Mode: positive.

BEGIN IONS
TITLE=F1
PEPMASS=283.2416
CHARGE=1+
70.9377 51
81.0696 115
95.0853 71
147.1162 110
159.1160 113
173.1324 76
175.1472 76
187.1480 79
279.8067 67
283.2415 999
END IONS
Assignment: The ion is C21H31+. Estimated probability 0.99. Elutes at 268 s.
Peak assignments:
81.0696 C6H9+
95.0853 C7H11+ (C14H20 lost)
147.1162 C11H15+ (C10H16 lost)
159.1160 C12H15+ (C9H16 lost)
173.1324 C13H17+ (C8H14 lost)
175.1472 C13H19+ (C8H12 lost)
187.1480 C14H19+ (C7H12 lost)
283.2415 C21H31+ (precursor)

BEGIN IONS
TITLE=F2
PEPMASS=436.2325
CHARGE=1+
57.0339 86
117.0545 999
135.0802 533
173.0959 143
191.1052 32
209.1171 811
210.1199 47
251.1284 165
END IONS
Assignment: C23H34NO7+; most likely C23H30O7 as [M+NH4]+. No structure assigned. Likely class: Benzene and substituted derivatives. Estimated probability 1.00. Elutes at 274 s.
Ranked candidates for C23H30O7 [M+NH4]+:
CC(=O)OCC(O)COc1ccc(C(C)(C)c2ccc(OCC(O)CO)cc2)cc1 (in silico) (20%)
CC(=O)OC(CO)COc1ccc(C(C)(C)c2ccc(OCC(O)CO)cc2)cc1 (in silico) (4%)
other (76%)
Peak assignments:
57.0339 C3H5O+
117.0545 C5H9O3+
135.0802 C9H11O+
173.0959 C12H13O+
209.1171 C12H17O3+
251.1284 C14H19O4+ (C9H15NO3 lost)

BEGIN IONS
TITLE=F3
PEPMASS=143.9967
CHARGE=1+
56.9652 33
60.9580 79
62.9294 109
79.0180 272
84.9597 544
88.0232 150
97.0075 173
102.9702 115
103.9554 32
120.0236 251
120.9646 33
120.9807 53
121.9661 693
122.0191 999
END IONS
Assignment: Unknown. Elutes at 294 s.

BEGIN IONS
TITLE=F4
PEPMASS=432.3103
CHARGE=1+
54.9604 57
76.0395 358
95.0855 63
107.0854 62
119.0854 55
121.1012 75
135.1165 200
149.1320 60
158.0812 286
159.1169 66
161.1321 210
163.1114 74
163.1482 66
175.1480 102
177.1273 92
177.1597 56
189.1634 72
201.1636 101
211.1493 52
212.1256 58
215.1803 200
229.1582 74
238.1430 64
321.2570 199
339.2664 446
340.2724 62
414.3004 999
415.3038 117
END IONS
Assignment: Glycoursodeoxycholic acid, CC(CCC(=O)NCC(=O)O)C1CCC2C3C(O)CC4CC(O)CCC4(C)C3CCC12C or a close isomer (C26H43NO5, [M+H-H2O]+). Estimated probability 0.91. Elutes at 303 s.
Ranked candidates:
Glycoursodeoxycholic acid, CC(CCC(=O)NCC(=O)O)C1CCC2C3C(O)CC4CC(O)CCC4(C)C3CCC12C as [M+H-H2O]+ (36%)
CC(CCC(=O)NCC(=O)O)C1CCC2C3CC=C4CC(O)CCC4(C)C3CCC12C as [M+H]+ (9%)
glycodeoxycholic acid, CC(CCC(=O)NCC(=O)O)C1CCC2C3CCC4CC(O)CCC4(C)C3CC(O)C12C as [M+H-H2O]+ (8%)
Glycohyodeoxycholic acid, CC(CCC(=O)NCC(=O)O)C1CCC2C3CC(O)C4CC(O)CCC4(C)C3CCC12C as [M+H-H2O]+ (5%)
other (42%)
Peak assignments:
76.0395 C2H6NO2+
95.0855 C7H11+
107.0854 C8H11+
119.0854 C9H11+
121.1012 C9H13+
135.1165 C10H15+
149.1320 C11H17+
158.0812 C7H12NO3+
159.1169 C12H15+
161.1321 C12H17+
163.1114 C11H15O+
163.1482 C12H19+
175.1480 C13H19+
177.1273 C12H17O+
189.1634 C14H21+
201.1636 C15H21+
215.1803 C16H23+
229.1582 C16H21O+
238.1430 C13H20NO3+ (C13H22O lost)
321.2570 C24H33+ (C2H9NO4 lost)
414.3004 C26H40NO3+ (H2O lost)

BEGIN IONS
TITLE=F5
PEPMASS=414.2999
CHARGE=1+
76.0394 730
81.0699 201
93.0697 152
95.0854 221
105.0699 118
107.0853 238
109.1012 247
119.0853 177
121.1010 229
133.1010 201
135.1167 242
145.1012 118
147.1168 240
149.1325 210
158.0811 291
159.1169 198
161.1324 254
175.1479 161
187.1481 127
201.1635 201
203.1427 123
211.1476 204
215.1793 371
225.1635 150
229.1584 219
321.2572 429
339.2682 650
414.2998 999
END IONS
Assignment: The ion is C26H40NO3+. Estimated probability 1.00. Elutes at 306 s.
Peak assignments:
76.0394 C2H6NO2+
81.0699 C6H9+
93.0697 C7H9+
95.0854 C7H11+
105.0699 C8H9+
107.0853 C8H11+
109.1012 C8H13+
119.0853 C9H11+
121.1010 C9H13+
133.1010 C10H13+
135.1167 C10H15+
145.1012 C11H13+
147.1168 C11H15+
149.1325 C11H17+
158.0811 C7H12NO3+
159.1169 C12H15+
161.1324 C12H17+
175.1479 C13H19+
187.1481 C14H19+
201.1635 C15H21+
203.1427 C14H19O+
211.1476 C16H19+
215.1793 C16H23+ (C10H17NO3 lost)
225.1635 C17H21+ (C9H19NO3 lost)
229.1584 C16H21O+ (C10H19NO2 lost)
321.2572 C24H33+ (C2H7NO3 lost)
339.2682 C24H35O+ (C2H5NO2 lost)
414.2998 C26H40NO3+ (precursor)

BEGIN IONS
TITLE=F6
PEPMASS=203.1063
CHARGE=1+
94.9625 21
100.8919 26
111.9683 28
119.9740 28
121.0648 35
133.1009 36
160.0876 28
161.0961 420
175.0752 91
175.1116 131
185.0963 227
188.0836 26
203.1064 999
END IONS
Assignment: The ion is C13H15O2+. Estimated probability 0.97. Elutes at 306 s.
Peak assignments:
121.0648 C8H9O+ (C5H6O lost)
133.1009 C10H13+ (C3H2O2 lost)
161.0961 C11H13O+ (C2H2O lost)
175.0752 C11H11O2+ (C2H4 lost)
175.1116 C12H15O+ (CO lost)
185.0963 C13H13O+ (H2O lost)
203.1064 C13H15O2+ (precursor)

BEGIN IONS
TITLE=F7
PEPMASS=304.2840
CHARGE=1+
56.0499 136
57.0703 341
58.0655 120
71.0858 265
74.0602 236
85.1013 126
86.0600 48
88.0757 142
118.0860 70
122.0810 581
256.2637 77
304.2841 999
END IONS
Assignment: The ion is C17H38NO3+. Likely class: Organonitrogen compounds. Estimated probability 0.97. Elutes at 309 s.
Peak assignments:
56.0499 C3H6N+
57.0703 C4H9+
58.0655 C3H8N+
71.0858 C5H11+
74.0602 C3H8NO+
85.1013 C6H13+
86.0600 C4H8NO+
88.0757 C4H10NO+
118.0860 C5H12NO2+ (C12H26O lost)
122.0810 C4H12NO3+ (C13H26 lost)
256.2637 C16H34NO+ (CH4O2 lost)
304.2841 C17H38NO3+ (precursor)

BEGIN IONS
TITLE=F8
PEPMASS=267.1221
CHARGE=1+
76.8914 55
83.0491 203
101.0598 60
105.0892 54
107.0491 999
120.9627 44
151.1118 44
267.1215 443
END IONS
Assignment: The ion is C14H19O5+. Estimated probability 0.99. Elutes at 319 s.
Peak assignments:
83.0491 C5H7O+ (C9H12O4 lost)
101.0598 C5H9O2+ (C9H10O3 lost)
107.0491 C7H7O+ (C7H12O4 lost)
151.1118 C10H15O+ (C4H4O4 lost)
267.1215 C14H19O5+ (precursor)

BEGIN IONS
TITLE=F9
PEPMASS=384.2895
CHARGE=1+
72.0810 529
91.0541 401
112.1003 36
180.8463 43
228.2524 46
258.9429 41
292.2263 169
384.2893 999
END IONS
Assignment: The ion is C25H38NO2+. Estimated probability 1.00. Elutes at 347 s.
Peak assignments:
72.0810 C4H10N+
91.0541 C7H7+
292.2263 C18H30NO2+ (C7H8 lost)
384.2893 C25H38NO2+ (precursor)

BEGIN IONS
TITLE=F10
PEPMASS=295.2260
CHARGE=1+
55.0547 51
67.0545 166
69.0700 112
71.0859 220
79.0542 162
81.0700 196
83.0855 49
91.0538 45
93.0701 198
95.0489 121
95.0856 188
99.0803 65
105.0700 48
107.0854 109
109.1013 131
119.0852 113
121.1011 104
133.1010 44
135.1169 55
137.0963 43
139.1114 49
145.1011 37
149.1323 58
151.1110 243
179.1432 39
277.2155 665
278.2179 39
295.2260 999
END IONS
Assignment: C18H31O3+; most likely C18H30O3 as [M+H]+. No structure assigned. Estimated probability 0.97. Elutes at 359 s.
Peak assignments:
55.0547 C4H7+
67.0545 C5H7+
69.0700 C5H9+
71.0859 C5H11+
79.0542 C6H7+
81.0700 C6H9+
83.0855 C6H11+
91.0538 C7H7+
93.0701 C7H9+
95.0489 C6H7O+
95.0856 C7H11+
99.0803 C6H11O+ (C12H20O2 lost)
105.0700 C8H9+ (C10H22O3 lost)
107.0854 C8H11+ (C10H20O3 lost)
109.1013 C8H13+ (C10H18O3 lost)
119.0852 C9H11+ (C9H20O3 lost)
121.1011 C9H13+ (C9H18O3 lost)
133.1010 C10H13+ (C8H18O3 lost)
135.1169 C10H15+ (C8H16O3 lost)
137.0963 C9H13O+ (C9H18O2 lost)
139.1114 C9H15O+ (C9H16O2 lost)
145.1011 C11H13+ (C7H18O3 lost)
149.1323 C11H17+ (C7H14O3 lost)
151.1110 C10H15O+ (C8H16O2 lost)
179.1432 C12H19O+ (C6H12O2 lost)
277.2155 C18H29O2+ (H2O lost)
295.2260 C18H31O3+ (precursor)

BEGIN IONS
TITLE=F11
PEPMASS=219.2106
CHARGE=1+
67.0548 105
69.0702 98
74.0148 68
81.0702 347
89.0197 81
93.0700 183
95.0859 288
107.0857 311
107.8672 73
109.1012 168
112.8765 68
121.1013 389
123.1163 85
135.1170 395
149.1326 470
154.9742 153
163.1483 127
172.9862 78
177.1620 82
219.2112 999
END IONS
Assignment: The ion is C16H27+. Estimated probability 1.00. Elutes at 366 s.
Peak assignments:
67.0548 C5H7+ (C11H20 lost)
69.0702 C5H9+ (C11H18 lost)
81.0702 C6H9+ (C10H18 lost)
93.0700 C7H9+ (C9H18 lost)
95.0859 C7H11+ (C9H16 lost)
107.0857 C8H11+ (C8H16 lost)
109.1012 C8H13+ (C8H14 lost)
121.1013 C9H13+ (C7H14 lost)
123.1163 C9H15+ (C7H12 lost)
135.1170 C10H15+ (C6H12 lost)
149.1326 C11H17+ (C5H10 lost)
163.1483 C12H19+ (C4H8 lost)
219.2112 C16H27+ (precursor)

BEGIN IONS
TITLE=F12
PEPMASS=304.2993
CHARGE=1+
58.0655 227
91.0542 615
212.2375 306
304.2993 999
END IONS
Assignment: The ion is C21H38N+. Estimated probability 1.00. Elutes at 375 s.
Peak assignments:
58.0655 C3H8N+
91.0542 C7H7+
212.2375 C14H30N+ (C7H8 lost)
304.2993 C21H38N+ (precursor)

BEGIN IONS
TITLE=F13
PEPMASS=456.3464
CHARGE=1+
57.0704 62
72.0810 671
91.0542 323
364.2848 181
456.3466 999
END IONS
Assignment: Level 3: related to the [M]+ ion of UNII-NJX1653L36, Cc1cc(C(C)(C)CC(C)(C)C)ccc1OCCOCC[N+](C)(C)Cc1ccccc1, with +CH2O (+30.0106 Da). 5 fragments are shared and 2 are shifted. That gives C29H46NO3+. The formula is firmer than the structure. Elutes at 381 s.
Peak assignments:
57.0704 C4H9+
72.0810 C4H10N+
91.0542 C7H7+
364.2848 C22H38NO3+ (C7H8 lost)
456.3466 C29H46NO3+ (precursor)

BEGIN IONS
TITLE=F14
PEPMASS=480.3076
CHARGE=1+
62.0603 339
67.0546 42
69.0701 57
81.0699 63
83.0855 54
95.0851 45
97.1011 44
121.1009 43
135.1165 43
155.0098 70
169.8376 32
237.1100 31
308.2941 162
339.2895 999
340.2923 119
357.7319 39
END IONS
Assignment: LPE 18:1, C23H46NO7P, [M+H]+; lysophosphatidylethanolamine by its class-specific fragments. The chain is known only by its carbons and double bonds. Elutes at 381 s.
Peak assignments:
62.0603 C2H8NO+
67.0546 C5H7+
69.0701 C5H9+
81.0699 C6H9+
83.0855 C6H11+
95.0851 C7H11+
97.1011 C7H13+
121.1009 C9H13+
135.1165 C10H15+
155.0098 C3H8O5P+
308.2941 C20H38NO+ (C3H9O6P lost)
339.2895 C21H39O3+ (C2H8NO4P lost)

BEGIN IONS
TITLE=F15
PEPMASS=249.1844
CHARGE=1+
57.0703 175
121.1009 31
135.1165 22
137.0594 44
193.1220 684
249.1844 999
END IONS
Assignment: The ion is C16H25O2+. Estimated probability 1.00. Elutes at 381 s.
Peak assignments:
57.0703 C4H9+ (C12H16O2 lost)
121.1009 C9H13+ (C7H12O2 lost)
137.0594 C8H9O2+ (C8H16 lost)
193.1220 C12H17O2+ (C4H8 lost)
249.1844 C16H25O2+ (precursor)

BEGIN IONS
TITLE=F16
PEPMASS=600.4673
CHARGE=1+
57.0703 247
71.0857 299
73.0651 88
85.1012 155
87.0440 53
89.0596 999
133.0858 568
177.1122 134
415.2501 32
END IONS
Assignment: Level 2: Polidocanol | C30H62O10 | [M+NH4]+ | C(COCCOCCOCCOCCOCCOCCOCCO)OCCOCCCCCCCCCCCC The spectrum does not place double bonds or branches. Elutes at 400 s.
Peak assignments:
57.0703 C4H9+
71.0857 C5H11+
73.0651 C4H9O+
85.1012 C6H13+
89.0596 C4H9O2+
133.0858 C6H13O3+
177.1122 C8H17O4+

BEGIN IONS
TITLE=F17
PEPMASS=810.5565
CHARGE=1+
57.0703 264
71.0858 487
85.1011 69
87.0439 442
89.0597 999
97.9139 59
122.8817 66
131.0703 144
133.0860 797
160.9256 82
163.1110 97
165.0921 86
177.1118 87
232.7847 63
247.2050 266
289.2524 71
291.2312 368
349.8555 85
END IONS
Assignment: C41H80NO14+; most likely C41H76O14 as [M+NH4]+. No structure assigned. Estimated probability 0.96. Elutes at 401 s.
Ranked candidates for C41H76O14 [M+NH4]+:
CCCCCCCCCc1ccc(OCCOCCOCCOCCOCCOCCOCCOCCOCCOCCOCCOCCOCCO)cc1 (44%)
CCCCCC(C)(CC)c1ccc(OCCOCCOCCOCCOCCOCCOCCOCCOCCOCCOCCOCCOCCO)cc1 (4%)
CCCCCCC(C)(C)c1ccc(OCCOCCOCCOCCOCCOCCOCCOCCOCCOCCOCCOCCOCCO)cc1 (4%)
CCC(C)CCC(CC)c1ccc(OCCOCCOCCOCCOCCOCCOCCOCCOCCOCCOCCOCCOCCO)cc1 (3%)
other (45%)
Peak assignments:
57.0703 C4H9+
71.0858 C5H11+
85.1011 C6H13+
87.0439 C4H7O2+
89.0597 C4H9O2+
131.0703 C6H11O3+
133.0860 C6H13O3+
163.1110 C11H15O+
177.1118 C8H17O4+
247.2050 C17H27O+
289.2524 C20H33O+
291.2312 C19H31O2+

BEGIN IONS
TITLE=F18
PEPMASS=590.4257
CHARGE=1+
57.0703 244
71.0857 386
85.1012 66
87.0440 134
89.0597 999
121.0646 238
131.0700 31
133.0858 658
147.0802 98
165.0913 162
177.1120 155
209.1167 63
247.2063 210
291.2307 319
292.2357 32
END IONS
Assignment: Level 3: related to the [M+NH4]+ ion of Nonoxynol-9, CCCCCCCCCc1ccc(OCCOCCOCCOCCOCCOCCOCCOCCOCCO)cc1, with -C2H4O (-44.0262 Da). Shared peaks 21, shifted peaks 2. Likely C31H56O9, observed as [M+NH4]+. Elutes at 406 s.
Peak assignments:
57.0703 C4H9+
71.0857 C5H11+
85.1012 C6H13+
87.0440 C4H7O2+
121.0646 C8H9O+
131.0700 C6H11O3+
147.0802 C10H11O+
165.0913 C10H13O2+
209.1167 C12H17O3+
247.2063 C17H27O+
291.2307 C19H31O2+

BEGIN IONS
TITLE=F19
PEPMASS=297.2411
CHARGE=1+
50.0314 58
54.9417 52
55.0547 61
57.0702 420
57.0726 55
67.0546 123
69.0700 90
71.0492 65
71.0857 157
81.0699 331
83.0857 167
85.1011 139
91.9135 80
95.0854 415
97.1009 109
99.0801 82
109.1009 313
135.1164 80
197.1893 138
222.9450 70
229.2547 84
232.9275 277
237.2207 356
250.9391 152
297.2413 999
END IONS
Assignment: The ion is C18H33O3+. Estimated probability 1.00. Elutes at 407 s.
Peak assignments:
55.0547 C4H7+
57.0702 C4H9+
67.0546 C5H7+
69.0700 C5H9+
71.0492 C4H7O+
71.0857 C5H11+
81.0699 C6H9+
83.0857 C6H11+
85.1011 C6H13+
95.0854 C7H11+
97.1009 C7H13+
99.0801 C6H11O+ (C12H22O2 lost)
109.1009 C8H13+ (C10H20O3 lost)
135.1164 C10H15+ (C8H18O3 lost)
197.1893 C13H25O+ (C5H8O2 lost)
237.2207 C16H29O+ (C2H4O2 lost)
297.2413 C18H33O3+ (precursor)

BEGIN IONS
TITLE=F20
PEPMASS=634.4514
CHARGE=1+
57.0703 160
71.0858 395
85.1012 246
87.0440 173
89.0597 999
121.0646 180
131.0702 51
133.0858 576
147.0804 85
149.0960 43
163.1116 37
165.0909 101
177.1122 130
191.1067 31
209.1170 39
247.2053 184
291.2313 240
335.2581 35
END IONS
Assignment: Neutral formula C33H60O10 ([M+NH4]+); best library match Nonoxynol-9, SMILES CCCCCCCCCc1ccc(OCCOCCOCCOCCOCCOCCOCCOCCOCCO)cc1. Elutes at 409 s.
Peak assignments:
57.0703 C4H9+ (piece *CCCC)
71.0858 C5H11+ (piece *CCCCC)
85.1012 C6H13+ (piece *CCCCCC)
87.0440 C4H7O2+
89.0597 C4H9O2+ (piece *CCOCCO)
121.0646 C8H9O+
131.0702 C6H11O3+
133.0858 C6H13O3+ (piece *CCOCCOCCO)
147.0804 C10H11O+
149.0960 C10H13O+
163.1116 C11H15O+
165.0909 C10H13O2+
177.1122 C8H17O4+ (piece *CCOCCOCCOCCO)
191.1067 C12H15O2+
209.1170 C12H17O3+
247.2053 C17H27O+ (piece *CCOc1ccc(CCCCCCCCC)cc1)
291.2313 C19H31O2+ (piece *CCOCCOc1ccc(CCCCCCCCC)cc1)
335.2581 C21H35O3+ (piece *CCOCCOCCOc1ccc(CCCCCCCCC)cc1)

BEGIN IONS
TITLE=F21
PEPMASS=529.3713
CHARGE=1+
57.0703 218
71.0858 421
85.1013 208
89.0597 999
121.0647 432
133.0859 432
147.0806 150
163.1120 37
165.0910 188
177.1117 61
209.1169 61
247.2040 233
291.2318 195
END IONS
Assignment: C29H53O8+; most likely C29H52O8 as [M+H]+. No structure assigned. Estimated probability 0.98. Elutes at 410 s.
Ranked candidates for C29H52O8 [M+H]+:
CCCCCCCCCc1ccc(OCCOCCOCCOCCOCCOCCOCCO)cc1 (43%)
CCCCCCC(C)(C)c1ccc(OCCOCCOCCOCCOCCOCCOCCO)cc1 (5%)
CCCCCCCCCc1ccccc1OCCOCCOCCOCCOCCOCCOCCO (3%)
other (49%)
Peak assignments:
57.0703 C4H9+
71.0858 C5H11+
85.1013 C6H13+
121.0647 C8H9O+
147.0806 C10H11O+
165.0910 C10H13O2+
209.1169 C12H17O3+
291.2318 C19H31O2+

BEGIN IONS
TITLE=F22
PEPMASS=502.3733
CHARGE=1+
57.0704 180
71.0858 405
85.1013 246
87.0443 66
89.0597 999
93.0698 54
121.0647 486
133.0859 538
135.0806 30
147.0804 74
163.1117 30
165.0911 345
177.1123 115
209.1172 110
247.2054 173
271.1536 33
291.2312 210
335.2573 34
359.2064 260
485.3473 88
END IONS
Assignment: The ion is C27H52NO7+. Estimated probability 1.00. Elutes at 411 s.
Peak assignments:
57.0704 C4H9+
71.0858 C5H11+
85.1013 C6H13+
87.0443 C4H7O2+
93.0698 C7H9+
121.0647 C8H9O+
147.0804 C10H11O+
165.0911 C10H13O2+
209.1172 C12H17O3+
247.2054 C17H27O+
359.2064 C18H31O7+ (C9H21N lost)
485.3473 C27H49O7+ (NH3 lost)

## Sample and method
Sample origin: Homo sapiens
Acquired on: Q Exactive
Preparation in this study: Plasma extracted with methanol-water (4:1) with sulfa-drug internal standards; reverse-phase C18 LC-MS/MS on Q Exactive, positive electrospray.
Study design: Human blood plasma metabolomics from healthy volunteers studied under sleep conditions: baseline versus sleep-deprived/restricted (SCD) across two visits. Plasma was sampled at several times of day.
Sampling clock time: 5:20
Extract: methanol-water (4:1)
Material: blood plasma
Time: Visit2
Clinical group: sleep deprivation
Method: C18 positive mode Q Exactive
Study: ONR Primary - Human-Plasma
Accession: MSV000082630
